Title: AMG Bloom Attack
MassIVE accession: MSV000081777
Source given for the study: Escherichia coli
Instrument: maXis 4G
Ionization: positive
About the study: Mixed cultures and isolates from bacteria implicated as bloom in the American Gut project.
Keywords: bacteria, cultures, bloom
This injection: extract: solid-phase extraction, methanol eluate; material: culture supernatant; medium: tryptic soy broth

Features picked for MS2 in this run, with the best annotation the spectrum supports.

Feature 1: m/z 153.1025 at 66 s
(153.1027,100) <C8H13N2O+ (precursor)>
(135.0916,24) <C8H11N2+ loss of H2O>
(123.0915,24) <C7H11N2+ loss of CH2O>
(122.0832,5)
(107.0606,2) <C6H7N2+ loss of C2H6O>
(136.0947,2)
(121.0764,1) <C7H9N2+ loss of CH4O>
(80.0504,1) <C5H6N+ loss of C3H7NO>
(110.0845,1)
(108.0668,1)
(124.0848,1)
(108.0795,1)
(110.0289,1)
Assignment: Composition C8H13N2O+; not identified further. Estimated probability 1.00.

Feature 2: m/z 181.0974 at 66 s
(181.0971,100) <C9H13N2O2+ (precursor)>
(133.0759,40) <C8H9N2+ loss of CH4O2>
(122.0837,34)
(163.0877,32) <C9H11N2O+ loss of H2O>
(121.0763,28) <C7H9N2+ loss of C2H4O2>
(135.0919,21) <C8H11N2+ loss of CH2O2>
(145.0767,11) <C9H9N2+ loss of 2 H2O>
(164.0711,10) <C9H10NO2+ loss of NH3>
(179.0781,9)
(153.1013,8) <C8H13N2O+ loss of CO>
(164.0877,7)
(153.1369,5)
(152.0969,5)
(109.0709,4)
(139.9998,4)
(151.0944,4)
(132.0677,4)
(120.0823,4)
Assignment: Composition C9H13N2O2+; not identified further. Estimated probability 1.00.

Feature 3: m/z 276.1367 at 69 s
(120.0811,100) <C8H10N+>
(259.1098,86)
(231.1141,57) <C13H15N2O2+ loss of CH3NO>
(84.0451,18) <C4H6NO+>
(260.1129,14)
(116.0697,8) <C5H10NO2+>
(110.0709,8) <C5H8N3+>
(232.1177,7)
(186.0916,7) <C12H12NO+ loss of C2H6N2O2>
(266.1265,7)
(276.1333,5) <C14H18N3O3+ (precursor)>
(86.0969,5) <C5H12N+>
(121.0806,5)
(91.0532,3)
(129.1004,3)
(187.0957,2)
(84.0826,2)
(203.1183,2)
Assignment: Composition C14H18N3O3+; not identified further. Estimated probability 1.00.
Possible structures for C14H17N3O3 [M+H]+ (probability): Cyclo(S-Phe-S-Gln), NC(=O)CCC1NC(=O)C(Cc2ccccc2)NC1=O: 30% | not listed: 70%

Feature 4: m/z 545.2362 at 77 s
(545.2360,100) <C25H33N6O8+ (precursor)>
(284.1391,49) <C16H18N3O2+>
(159.0912,46) <C10H11N2+>
(120.0808,28) <C8H10N+>
(399.1662,26) <C20H23N4O5+>
(125.0706,24) <C6H9N2O+>
(256.1448,24) <C15H18N3O+>
(448.1820,15) <C20H26N5O7+ loss of C5H7NO>
(130.0654,12) <C9H8N+>
(262.1016,12) <C9H16N3O6+>
(170.0596,12) <C11H8NO+>
(147.0763,11) <C5H11N2O3+>
(132.0806,10) <C9H10N+>
(268.1426,9) <C16H18N3O+>
(400.1715,7)
(86.0960,7) <C5H12N+>
(530.2363,6)
(130.0497,6) <C5H8NO3+>
Assignment: Ion C25H33N6O8+, likely [M+H]+ of C25H32N6O8; structure open. Estimated probability 0.96.
Possible structures for C25H32N6O8 [M+H]+ (probability): NC(=O)CCC(NC(=O)C(CC(=O)O)NC(=O)C(Cc1c[nH]c2ccccc12)NC(=O)C1CCCN1)C(=O)O (in silico): 21% | not listed: 79%

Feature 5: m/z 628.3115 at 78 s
(628.3116,100) <C27H46N7O8S+ (precursor)>
(244.1656,17) <C11H22N3O3+>
(104.0527,7) <C4H10NS+>
(314.1149,4)
(147.1124,4) <C6H15N2O2+>
(129.1016,3) <C6H13N2O+>
(226.1548,2) <C11H20N3O2+>
(245.1686,2)
(130.0855,2) <C6H12NO2+>
(315.2044,2)
(84.0809,2) <C5H10N+>
(385.1519,1)
(155.0806,1) <C7H11N2O2+>
(238.1189,1)
(141.1028,1) <C7H13N2O+>
Assignment: Ion C27H46N7O8S+, likely [M+H]+ of C27H45N7O8S; structure open. Likely class: Polypeptides. Estimated probability 0.97.
Possible structures for C27H45N7O8S [M+H]+ (probability): CSCCC(NC(=O)C(C)NC(=O)C1CCC(=O)N1)C(=O)NC(C)C(=O)N1CCCC1C(=O)NC(CCCCN)C(=O)O (in silico): 20% | not listed: 80%

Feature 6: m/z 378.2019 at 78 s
(136.0750,100) <C8H10NO+>
(116.0700,90) <C5H10NO2+>
(235.1435,90) <C13H19N2O2+>
(263.1385,33) <C14H19N2O3+>
(236.1472,9)
(137.0790,8)
(119.0485,7) <C8H7O+>
(279.1337,6) <C14H19N2O4+ loss of C5H9NO>
(91.0533,4)
(264.1401,3)
(215.1387,3)
(117.0737,3)
(129.1006,2)
(84.0798,2)
Assignment: Composition C19H28N3O5+; not identified further. Estimated probability 1.00.

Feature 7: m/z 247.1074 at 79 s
(156.0801,100) <C11H10N+ loss of C2H5NO3>
(174.0902,26) <C11H12NO+ loss of C2H3NO2>
(86.0954,23)
(129.0684,23) <C10H9+>
(230.0811,18) <C13H12NO3+ loss of NH3>
(247.1069,17) <C13H15N2O3+ (precursor)>
(144.0794,12) <C10H10N+>
(157.0847,12)
(120.0806,12) <C8H10N+>
(128.0618,11)
(130.0641,11) <C9H8N+>
(87.0989,11)
(184.0754,10) <C12H10NO+ loss of CH5NO2>
(154.0642,8) <C11H8N+ loss of C2H7NO3>
(170.0602,7) <C11H8NO+ loss of C2H7NO2>
(188.0716,7) <C11H10NO2+ loss of C2H5NO>
(231.0845,5)
(160.0715,5)
Assignment: Composition C13H15N2O3+; not identified further. Estimated probability 1.00.

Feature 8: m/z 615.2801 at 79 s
(615.2797,100) <C26H43N6O9S+ (precursor)>
(247.1109,55)
(129.1019,24) <C6H13N2O+>
(369.1768,11)
(240.1329,9) <C11H18N3O3+>
(84.0806,8) <C5H10N+>
(222.1224,6) <C11H16N3O2+>
(351.1662,5)
(248.1134,5)
(286.1391,4)
(376.1546,4)
(360.6872,4)
(150.0568,4)
(358.1404,3)
(181.0977,3) <C9H13N2O2+>
(209.0903,3)
(205.0966,3) <C11H13N2O2+>
(195.1144,3)
Assignment: Ion C26H43N6O9S+, likely [M+H]+ of C26H42N6O9S; structure open. Likely class: Polypeptides. Estimated probability 0.94.
Possible structures for C26H42N6O9S [M+H]+ (probability): CSCCC(NC(=O)C1CCCN1C(=O)C(CCC(=O)O)NC(=O)C(CCCCN)NC(=O)C1CCC(=O)N1)C(=O)O (in silico): 23% | not listed: 77%

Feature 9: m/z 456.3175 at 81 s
(456.3180,100) <C22H42N5O5+ (precursor)>
(341.2541,77) <C17H33N4O3+>
(129.1014,60) <C6H13N2O+>
(84.0802,57) <C5H10N+>
(229.1548,47) <C11H21N2O3+>
(197.1638,29) <C11H21N2O+>
(116.0703,25) <C5H10NO2+>
(86.0960,21) <C5H12N+>
(183.1492,18) <C10H19N2O+>
(342.2553,13)
(228.1707,13) <C11H22N3O2+>
(101.1071,13) <C5H13N2+>
(323.2426,9) <C17H31N4O2+>
(313.2580,9) <C16H33N4O2+>
(230.1600,8)
(200.1763,7) <C10H22N3O+>
(244.1291,6) <C10H18N3O4+>
(324.2287,6) <C17H30N3O3+>
Assignment: Ion C22H42N5O5+, likely [M+H]+ of C22H41N5O5; structure open. Estimated probability 0.99.
Possible structures for C22H41N5O5 [M+H]+ (probability): CC(C)CC(NC(=O)C(NC(=O)C(N)CCCCN)C(C)C)C(=O)N1CCCC1C(=O)O (in silico): 9% | CCC(C)C(NC(=O)C(NC(=O)C(N)CCCCN)C(C)C)C(=O)N1CCCC1C(=O)O (in silico): 3% | not listed: 88%

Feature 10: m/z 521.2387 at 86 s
(261.1229,100) <C14H17N2O3+>
(262.1255,14)
(136.0747,13) <C8H10NO+>
(155.0805,9) <C7H11N2O2+>
(107.0484,7) <C7H7O+>
(154.0727,4)
(233.1276,4)
Assignment: Composition C28H33N4O6+; not identified further. Estimated probability 1.00.

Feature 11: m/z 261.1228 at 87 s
(261.1230,100) <C14H17N2O3+ (precursor)>
(136.0750,30) <C8H10NO+>
(107.0485,24) <C7H7O+>
(155.0808,14) <C7H11N2O2+>
(233.1274,8) <C13H17N2O2+ loss of CO>
(154.0731,8)
(147.0431,4) <C9H7O2+>
(113.0705,3) <C5H9N2O+>
(137.0783,3)
(119.0495,2) <C8H7O+>
(98.0597,2) <C5H8NO+>
(108.0516,2)
(188.1056,1) <C12H14NO+ loss of C2H3NO2>
(153.0648,1) <C7H9N2O2+>
(234.1306,1)
(86.0960,1)
(156.0843,1)
(157.1320,1)
Assignment: C14H16N2O3, [M+H]+: cyclo(tyrosyl-prolyl) or an isomer (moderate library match). O=C1NC(Cc2ccc(O)cc2)C(=O)N2CCCC12

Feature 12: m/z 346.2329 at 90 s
(199.1802,100) <C11H23N2O+>
(86.0961,83) <C5H12N+>
(227.1750,33) <C12H23N2O2+>
(233.1465,10)
(335.0907,9)
(328.2200,7) <C16H30N3O4+ loss of H2O>
(344.1699,6)
(205.1046,6)
(317.0834,5)
(200.1832,5)
(228.1787,5)
(116.0678,5)
(195.1461,5)
(171.1481,4) <C9H19N2O+>
(87.0996,4)
(84.0800,4)
(120.0658,3)
(330.2023,3)
Assignment: Ion C16H32N3O5+, likely [M+H]+ of C16H31N3O5; structure open. Estimated probability 0.95.

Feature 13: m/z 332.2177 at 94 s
(187.1441,100) <C9H19N2O2+>
(86.0954,23) <C5H12N+>
(215.1373,21) <C10H19N2O3+>
(197.1290,14) <C10H17N2O2+>
(84.0799,12) <C5H10N+>
(142.1233,10) <C8H16NO+>
(188.1495,9)
(211.1055,8)
(330.2034,8)
(87.0990,7)
(143.1189,7) <C7H15N2O+>
(101.0713,6) <C4H9N2O+>
(119.0849,4) <C9H11+>
(129.1022,4) <C6H13N2O+>
(187.1084,4) <C8H15N2O3+>
(141.1012,4)
(330.1486,4)
(112.0729,4)
Assignment: Ion C15H30N3O5+, likely [M+H]+ of C15H29N3O5; structure open. Estimated probability 0.91.

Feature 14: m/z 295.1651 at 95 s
(136.0746,100) <C8H10NO+>
(119.0485,12) <C8H7O+>
(137.0784,11)
(295.1675,9) <C15H23N2O4+ (precursor)>
(91.0540,9) <C7H7+>
(86.0958,5) <C5H12N+>
(132.1019,4)
(121.0645,3)
(147.0444,3)
(278.1383,2)
Assignment: [M+H]+ of C15H22N2O4: H-Tyr-Leu-OH, CC(C)CC(NC(=O)C(N)Cc1ccc(O)cc1)C(=O)O, or an isomer much like it. Likely class: Carboxylic acids and derivatives. Estimated probability 0.95.
Possible structures for C15H22N2O4 [M+H]+ (probability): H-Tyr-Leu-OH, CC(C)CC(NC(=O)C(N)Cc1ccc(O)cc1)C(=O)O: 41% | H-Tyr-Ile-OH, CCC(C)C(NC(=O)C(N)Cc1ccc(O)cc1)C(=O)O: 9% | not listed: 50%

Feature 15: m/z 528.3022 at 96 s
(265.1551,100) <C14H21N2O3+>
(528.3055,61) <C24H42N5O8+ (precursor)>
(312.1912,54) <C15H26N3O4+>
(217.1175,52) <C9H17N2O4+>
(183.1494,49) <C10H19N2O+>
(341.2186,44)
(318.1654,42) <C13H24N3O6+>
(166.0856,23) <C9H12NO2+>
(525.3391,22)
(211.1451,19) <C11H19N2O2+>
(120.0806,18) <C8H10N+>
(266.1571,18)
(244.1660,10) <C11H22N3O3+>
(526.3397,9)
(86.0965,9) <C5H12N+>
(342.2204,9)
(313.1963,6)
(171.1146,5) <C13H15+>
Assignment: Ion C24H42N5O8+, likely [M+H]+ of C24H41N5O8; structure open. Estimated probability 0.99.

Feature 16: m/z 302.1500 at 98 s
(302.1517,100) <C16H20N3O3+ (precursor)>
(116.0701,45) <C5H10NO2+>
(205.0979,31) <C11H13N2O2+ loss of C5H7NO>
(130.0649,30) <C9H8N+>
(157.1326,26)
(188.0694,25) <C11H10NO2+>
(284.1033,15)
(261.1240,14) <C14H17N2O3+ loss of C2H3N>
(86.0952,14) <C5H12N+>
(136.0741,10) <C8H10NO+>
(146.0630,8)
(159.0929,8) <C10H11N2+>
(84.0803,7) <C5H10N+>
(131.0666,5)
(125.0693,4) <C6H9N2O+>
(98.0588,4) <C5H8NO+>
(185.1327,4) <C14H17+>
(169.0772,4) <C11H9N2+>
Assignment: Composition C16H20N3O3+; not identified further. Estimated probability 0.94.

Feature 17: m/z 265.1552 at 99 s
(166.0865,100) <C9H12NO2+ loss of C5H9NO>
(265.1557,47) <C14H21N2O3+ (precursor)>
(120.0802,45) <C8H10N+>
(167.0898,9)
(86.0956,9) <C5H12N+>
(219.1488,7) <C13H19N2O+ loss of CH2O2>
(116.0708,7) <C5H10NO2+>
(121.0822,6)
(157.1315,6) <C8H17N2O+>
(117.0736,4)
(244.1651,4)
(158.1375,2)
(263.1342,2)
Assignment: Composition C14H21N2O3+; not identified further. Estimated probability 1.00.

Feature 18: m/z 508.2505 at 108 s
(508.2510,100) <C22H34N7O7+ (precursor)>
(110.0706,41) <C5H8N3+>
(227.1137,15)
(419.2025,13) <C19H27N6O5+ loss of C3H7NO2>
(86.0955,8) <C5H12N+>
(391.2082,7) <C18H27N6O4+>
(420.2041,2)
(111.0737,2)
(490.2401,2) <C22H32N7O6+ loss of H2O>
(83.0604,2) <C4H7N2+>
(437.2114,2) <C19H29N6O6+ loss of C3H5NO>
(209.1039,2) <C9H13N4O2+>
(392.2099,2)
(228.1159,2)
(181.1089,1)
(156.0753,1)
(93.0440,1)
(166.0610,1)
Assignment: Ion C22H34N7O7+, likely [M+H]+ of C22H33N7O7; structure open. Estimated probability 0.94.
Possible structures for C22H33N7O7 [M+H]+ (probability): CCC(C)C(NC(=O)CNC(=O)C1CCC(=O)N1)C(=O)NC(Cc1cnc[nH]1)C(=O)NC(C)C(=O)O (in silico): 21% | not listed: 79%

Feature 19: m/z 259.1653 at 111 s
(259.1660,100) <C12H23N2O4+ (precursor)>
(84.0808,62) <C5H10N+>
(129.1035,27) <C6H13N2O+>
(130.0850,19) <C6H12NO2+>
(147.1145,18)
(136.0736,12)
(155.0819,11) <C7H11N2O2+>
(85.0644,10) <C5H9O+>
(214.1400,9)
(120.0801,9) <C8H10N+>
(86.0953,9) <C5H12N+>
(107.0488,7) <C7H7O+>
(154.0768,5)
(197.1383,4)
(101.1069,4) <C5H13N2+>
(195.1454,4)
(233.1269,4)
(185.1026,4)
Assignment: Ion C12H23N2O4+, likely [M+H]+ of C12H22N2O4; structure open. Estimated probability 0.93.

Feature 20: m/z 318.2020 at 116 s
(173.1285,100) <C8H17N2O2+>
(86.0962,74) <C5H12N+>
(159.1119,37) <C7H15N2O2+>
(201.1244,33) <C9H17N2O3+>
(199.1815,31) <C11H23N2O+>
(187.1090,14) <C8H15N2O3+>
(227.1740,13) <C12H23N2O2+ loss of C2H5NO3>
(84.0803,13) <C5H10N+>
(200.1828,12)
(253.1681,7)
(116.0685,7)
(118.0855,6) <C5H12NO2+>
(87.0534,6)
(231.1676,6) <C11H23N2O3+ loss of C3H5NO2>
(110.0729,6)
(130.0484,5) <C5H8NO3+>
(202.1242,5) <C13H16NO+>
(151.0865,5) <C8H11N2O+>
Assignment: Ion C14H28N3O5+, likely [M+H]+ of C14H27N3O5; structure open. Estimated probability 0.95.
Possible structures for C14H27N3O5 [M+H]+ (probability): Ser-Leu-Val, CC(C)CC(NC(=O)C(N)CO)C(=O)NC(C(=O)O)C(C)C: 19% | Ser-Ile-Val, CCC(C)C(NC(=O)C(N)CO)C(=O)NC(C(=O)O)C(C)C: 11% | not listed: 70%

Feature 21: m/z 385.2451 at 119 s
(286.1771,100) <C13H24N3O4+ loss of C5H9NO>
(385.2453,58) <C18H33N4O5+ (precursor)>
(197.1287,38) <C10H17N2O2+>
(183.1495,19) <C10H19N2O+>
(169.1338,18) <C9H17N2O+>
(211.1449,18) <C11H19N2O2+>
(363.1785,15)
(110.0711,13) <C5H8N3+>
(287.1796,12)
(86.0962,12) <C5H12N+>
(189.1235,10) <C8H17N2O3+>
(315.1530,10)
(310.2139,9) <C16H28N3O3+ loss of C2H5NO2>
(266.1250,8)
(217.1185,6) <C9H17N2O4+>
(155.0923,6) <C6H11N4O+>
(363.6800,5)
(84.0443,5) <C4H6NO+>
Assignment: Ion C18H33N4O5+, likely [M+H]+ of C18H32N4O5; structure open. Estimated probability 0.94.
Possible structures for C18H32N4O5 [M+H]+ (probability): CC(C)CC(NC(=O)C1CCCN1C(=O)C(N)C(C)C)C(=O)NCC(=O)O (in silico): 17% | CCC(C)C(NC(=O)C1CCCN1C(=O)C(N)C(C)C)C(=O)NCC(=O)O (in silico): 5% | not listed: 78%

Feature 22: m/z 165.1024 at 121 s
(165.1024,100) <C9H13N2O+ (precursor)>
(122.0826,28)
(123.0909,21) <C7H11N2+ loss of C2H2O>
(124.0861,3)
(147.0935,3)
(121.0742,1) <C7H9N2+ loss of C2H4O>
(108.0669,1)
(84.9594,1)
(86.0926,1)
(102.9736,1)
(122.1258,1)
(135.0907,1)
(147.0738,1)
Assignment: Ion C9H13N2O+, likely [M+H]+ of C9H12N2O; structure open. Likely class: Diazines. Estimated probability 0.98.

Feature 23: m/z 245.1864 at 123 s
(86.0962,100) <C5H12N+>
(120.0809,38) <C8H10N+>
(217.1329,32)
(147.1134,22) <C6H15N2O2+ loss of C6H10O>
(84.0816,18) <C5H10N+>
(130.0840,17)
(84.0447,13) <C4H6NO+>
(129.0972,12)
(87.1007,9)
(130.0482,9) <C5H8NO3+>
(226.1562,9)
(245.1864,9) <C12H25N2O3+ (precursor)>
(218.1368,7)
(226.1258,7)
(185.1274,5) <C9H17N2O2+ loss of C3H8O>
(98.0592,5) <C5H8NO+>
(198.1347,5)
(158.0972,4)
Assignment: Ion C12H25N2O3+, likely [M+H]+ of C12H24N2O3; structure open. Likely class: Carboxylic acids and derivatives. Estimated probability 0.90.
Possible structures for C12H24N2O3 [M+H]+ (probability): Leucylleucine, CC(C)CC(N)C(=O)NC(CC(C)C)C(=O)O: 7% | H-Leu-Ile-OH, CCC(C)C(NC(=O)C(N)CC(C)C)C(=O)O: 5% | not listed: 88%

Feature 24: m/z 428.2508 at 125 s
(244.1296,100) <C10H18N3O4+>
(330.2029,15) <C15H28N3O5+ loss of C4H6N2O>
(86.0962,14) <C5H12N+>
(147.0750,13) <C5H11N2O3+>
(245.1328,11)
(197.1300,8)
(130.0500,8) <C5H8NO3+>
(183.1508,7)
(185.1300,5)
(211.1435,4) <C11H19N2O2+>
(157.1357,4)
(129.1013,3)
(310.2135,3)
(169.1279,3)
(84.0426,2)
(84.0790,2)
(110.0680,2)
Assignment: Ion C19H34N5O6+, likely [M+H]+ of C19H33N5O6; structure open. Estimated probability 0.99.
Possible structures for C19H33N5O6 [M+H]+ (probability): CCC(C)C(NC(=O)C(C)N)C(=O)N1CCCC1C(=O)NC(CCC(N)=O)C(=O)O (in silico): 8% | CC(C)CC(NC(=O)C(C)N)C(=O)N1CCCC1C(=O)NC(CCC(N)=O)C(=O)O (in silico): 5% | not listed: 87%

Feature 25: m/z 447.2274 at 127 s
(447.2284,100) <C19H35N4O6S+ (precursor)>
(316.1875,78) <C14H26N3O5+>
(104.0527,53) <C4H10NS+>
(86.0963,49) <C5H12N+>
(342.1849,48) <C16H28N3O3S+>
(379.6865,41)
(110.0711,41) <C5H8N3+>
(183.1499,39) <C10H19N2O+>
(229.1012,37)
(201.1055,24) <C9H17N2OS+>
(219.1332,20) <C9H19N2O4+>
(211.1440,19) <C11H19N2O2+>
(116.0707,18) <C5H10NO2+>
(84.0801,18) <C5H10N+>
(181.0969,15) <C9H13N2O2+>
(393.6840,13)
(129.1024,12) <C6H13N2O+>
(120.0796,10) <C8H10N+>
Assignment: Ion C19H35N4O6S+, likely [M+H]+ of C19H34N4O6S; structure open. Estimated probability 0.98.
Possible structures for C19H34N4O6S [M+H]+ (probability): CSCCC(N)C(=O)N1CCCC1C(=O)NC(CC(C)C)C(=O)NC(CO)C(=O)O (in silico): 8% | CCC(C)C(NC(=O)C1CCCN1C(=O)C(N)CCSC)C(=O)NC(CO)C(=O)O (in silico): 7% | not listed: 85%

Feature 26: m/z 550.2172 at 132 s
(532.2088,100) <C28H25F3N7O+ loss of H2O>
(110.0618,63) <C3H9FNO2+>
(550.2173,48) <C28H27F3N7O2+ (precursor)>
(533.2111,25)
(137.0592,22)
(227.0959,22) <C14H12FN2+>
(165.0521,19)
(193.0454,13)
(443.1676,9)
(234.0894,8)
(86.0893,6)
(173.1133,6)
(201.1068,5)
(461.1771,5) <C26H23F2N4O2+ loss of C2H4FN3>
(209.0864,4) <C11H11F2N2+>
(111.0646,4)
(415.1735,4)
(183.0623,4)
Assignment: Formula C28H26F3N7O2 ([M+H]+), rings plus double bonds: 18. No structure assigned.

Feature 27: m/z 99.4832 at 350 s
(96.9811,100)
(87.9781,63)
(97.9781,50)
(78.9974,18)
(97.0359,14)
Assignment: Not annotated.

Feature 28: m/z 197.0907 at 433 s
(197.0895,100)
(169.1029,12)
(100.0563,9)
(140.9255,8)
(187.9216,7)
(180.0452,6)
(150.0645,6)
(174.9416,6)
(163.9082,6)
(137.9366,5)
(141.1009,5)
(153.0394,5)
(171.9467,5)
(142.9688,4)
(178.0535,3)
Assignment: Not annotated.

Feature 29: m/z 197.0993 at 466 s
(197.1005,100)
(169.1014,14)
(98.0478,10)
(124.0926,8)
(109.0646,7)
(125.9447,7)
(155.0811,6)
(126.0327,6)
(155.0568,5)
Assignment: No confident match or formula.
